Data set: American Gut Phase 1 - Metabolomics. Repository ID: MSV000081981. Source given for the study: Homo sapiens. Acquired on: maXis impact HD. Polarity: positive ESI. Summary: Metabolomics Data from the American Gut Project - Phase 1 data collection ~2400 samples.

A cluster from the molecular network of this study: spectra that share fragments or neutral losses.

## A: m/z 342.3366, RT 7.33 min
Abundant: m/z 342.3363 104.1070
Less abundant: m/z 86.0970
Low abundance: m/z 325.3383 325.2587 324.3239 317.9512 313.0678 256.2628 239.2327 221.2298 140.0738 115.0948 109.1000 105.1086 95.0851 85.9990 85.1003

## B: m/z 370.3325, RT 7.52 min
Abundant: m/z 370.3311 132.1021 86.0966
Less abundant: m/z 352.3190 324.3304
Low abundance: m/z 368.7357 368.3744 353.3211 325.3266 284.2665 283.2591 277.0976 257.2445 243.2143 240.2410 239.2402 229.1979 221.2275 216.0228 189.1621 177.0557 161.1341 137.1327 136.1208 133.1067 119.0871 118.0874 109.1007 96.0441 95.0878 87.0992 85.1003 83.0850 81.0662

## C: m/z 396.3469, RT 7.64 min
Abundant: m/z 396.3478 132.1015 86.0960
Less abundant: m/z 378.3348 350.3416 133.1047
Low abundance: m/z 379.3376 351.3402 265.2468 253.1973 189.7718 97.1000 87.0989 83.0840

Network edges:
C - B: 26.0144 (+C2H2)
B - A: 27.9959 (+CO)

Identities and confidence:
C: FA 18:1 amide of leucine, C24H45NO3, [M+H]+ (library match). (N-acyl amide)
B: Main product ions: 132.1021 C6H14NO2+, 86.0966 C5H12N+. Ion C22H44NO3+, likely [M+H]+ of C22H43NO3; structure open. Likely class: Carboxylic acids and derivatives. Estimated probability 0.96.
A: Fragments: 324.3239 C21H42NO+, 109.1000 C8H13+, 104.1070 C5H14NO+, 95.0851 C7H11+, 85.1003 C6H13+. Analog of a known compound (CCCCCCCCCCCCCCCC(=O)NCC(C)O); mass difference +28.0313, +C2H4. So [M+H]+ of C21H43NO2. Most simply C2H4 more (chain two carbons longer, or two methyls), position undetermined. The link is tentative.
